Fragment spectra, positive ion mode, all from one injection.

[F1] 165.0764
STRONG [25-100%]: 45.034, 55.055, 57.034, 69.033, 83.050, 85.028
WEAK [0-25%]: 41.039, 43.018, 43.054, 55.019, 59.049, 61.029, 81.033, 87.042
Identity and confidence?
Composition C6H13O5+; not identified further. Estimated probability 1.00. Observed at 29 s.
Fragment ions: 85.028: C4H5O2+ (C2H8O3 lost); 83.050: C5H7O+ (CH6O4 lost); 69.033: C4H5O+ (C2H8O4 lost); 61.029: C2H5O2+; 59.049: C3H7O+; 57.034: C3H5O+; 55.055: C4H7+; 55.019: C3H3O+; 45.034: C2H5O+; 43.054: C3H7+; 43.018: C2H3O+; 41.039: C3H5+
Ranked candidates: 2-[(1R)-1,2-dihydroxyethyl]oxolane-3,4-diol, OCC(O)C1OCC(O)C1O as [M+H]+ 0.06; 3,4,5-trihydroxy-2-(hydroxymethyl)pentanal, O=CC(CO)C(O)C(O)CO as [M+H]+ 0.06; 1,5-anhydro-glucitol, OCC1OCC(O)C(O)C1O as [M+H]+ 0.04; Arabino-2-deoxyhexose, OCC1OC(O)CC(O)C1O as [M+H]+ 0.04; Mannitol, OCC(O)C(O)C(O)C(O)CO as [M+H-H2O]+ 0.03; none of these 0.77

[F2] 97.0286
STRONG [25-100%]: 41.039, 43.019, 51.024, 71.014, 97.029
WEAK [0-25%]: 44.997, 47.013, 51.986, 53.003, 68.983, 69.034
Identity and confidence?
Composition C5H5O2+; not identified further. Estimated probability 1.00. Observed at 31 s.
Fragment ions: 97.029: C5H5O2+ precursor; 71.014: C3H3O2+ (C2H2 lost); 69.034: C4H5O+ (CO lost); 51.024: C4H3+ (CH2O2 lost); 47.013: CH3O2+ (C4H2 lost); 44.997: CHO2+ (C4H4 lost); 43.019: C2H3O+ (C3H2O lost); 41.039: C3H5+ (C2O2 lost)

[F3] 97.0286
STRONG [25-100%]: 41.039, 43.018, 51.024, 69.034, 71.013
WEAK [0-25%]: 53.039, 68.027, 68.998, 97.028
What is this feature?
Likely formula C5H4O2 ([M+H]+, ion C5H5O2+). Estimated probability 0.93. Observed at 33 s.
Fragment ions: 97.028: C5H5O2+ precursor; 71.013: C3H3O2+ (C2H2 lost); 69.034: C4H5O+ (CO lost); 68.998: C3HO2+ (C2H4 lost); 51.024: C4H3+ (CH2O2 lost); 43.018: C2H3O+ (C3H2O lost); 41.039: C3H5+ (C2O2 lost)
Ranked candidates for C5H4O2 [M+H]+: 4-Pyrone, O=c1ccocc1 0.19; 2,7-dioxabicyclo[4.1.0]hepta-3,5-diene, C1=COC2OC2=C1 0.05; C#CC(=O)C=CO (in silico) 0.04; none of these 0.72

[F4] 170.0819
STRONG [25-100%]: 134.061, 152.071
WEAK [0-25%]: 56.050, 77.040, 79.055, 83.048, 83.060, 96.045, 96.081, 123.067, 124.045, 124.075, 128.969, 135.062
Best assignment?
pyridoxine, C8H11NO3, [M+H]+, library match (level 2). SMILES C(O)c1c(CO)cnc(C)c1O. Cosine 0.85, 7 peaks. Observed at 43 s.
Fragment ions: 152.071: C8H10NO2+ (H2O lost); 134.061: C8H8NO+ (2 H2O lost); 124.075: C7H10NO+ (CH2O2 lost); 96.081: C6H10N+ (C2H2O3 lost); 79.055: C6H7+ (C2H5NO3 lost)

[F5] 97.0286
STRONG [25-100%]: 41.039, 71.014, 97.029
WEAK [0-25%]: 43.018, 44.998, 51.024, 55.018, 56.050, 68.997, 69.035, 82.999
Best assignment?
Composition C5H5O2+; not identified further. Estimated probability 1.00. Observed at 44 s.
Fragment ions: 97.029: C5H5O2+ precursor; 71.014: C3H3O2+ (C2H2 lost); 69.035: C4H5O+ (CO lost); 51.024: C4H3+ (CH2O2 lost); 43.018: C2H3O+ (C3H2O lost); 41.039: C3H5+ (C2O2 lost)

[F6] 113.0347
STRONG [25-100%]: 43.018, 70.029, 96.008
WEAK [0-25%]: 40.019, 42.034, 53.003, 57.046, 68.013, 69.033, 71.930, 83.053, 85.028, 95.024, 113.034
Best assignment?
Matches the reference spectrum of Uracil. Formula C4H4N2O2, ion [M+H]+, structure Oc1ccnc(O)n1. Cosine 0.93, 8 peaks. Observed at 47 s.
Fragment ions: 113.034: C4H5N2O2+ precursor; 96.008: C4H2NO2+ (NH3 lost); 95.024: C4H3N2O+ (H2O lost); 70.029: C3H4NO+ (HNCO lost); 68.013: C3H2NO+ (CH3NO lost); 53.003: C3HO+ (CH4N2O lost); 43.018: C2H3O+ (C2H2N2O lost); 42.034: C2H4N+ (C2HNO2 lost); 40.019: C2H2N+ (C2H3NO2 lost)

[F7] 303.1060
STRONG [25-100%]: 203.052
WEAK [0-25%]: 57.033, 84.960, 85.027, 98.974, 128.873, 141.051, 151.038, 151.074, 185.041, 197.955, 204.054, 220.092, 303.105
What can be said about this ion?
Likely formula C11H20O8 ([M+Na]+, ion C11H20NaO8+). Estimated probability 0.96. Observed at 129 s.
Fragment ions: 303.105: C11H20NaO8+ precursor; 203.052: C6H12NaO6+; 185.041: C6H10NaO5+

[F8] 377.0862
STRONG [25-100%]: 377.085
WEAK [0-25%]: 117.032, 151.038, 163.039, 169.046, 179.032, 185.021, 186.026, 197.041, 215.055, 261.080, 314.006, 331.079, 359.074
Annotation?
C16H18O9, [M+Na]+: Chlorogenic Acid or an isomer (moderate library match). O=C(C=Cc1ccc(O)c(O)c1)OC1CC(O)(C(=O)O)CC(O)C1O. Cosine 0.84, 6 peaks. Observed at 179 s.
Fragment ions: 377.085: C16H18NaO9+ precursor; 359.074: C16H16NaO8+ (H2O lost); 215.055: C9H11O6+; 185.021: C9H6NaO3+; 179.032: C7H8NaO4+; 163.039: C9H7O3+

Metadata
Preparation in this study: Apple peel and flesh extracted together with methanol; reverse-phase C18 LC, Agilent 6545 Q-TOF, positive ESI, iterative data-dependent MS/MS at 20 and 40 eV collision energy.
This injection: run type: pooled QC; method: positive ESI, C18, iterative data-dependent MS/MS, collision energy 20 eV
Title: Apple Fruit Methanolic Extraction of Metabolites - Data Dependent LC-MSMS
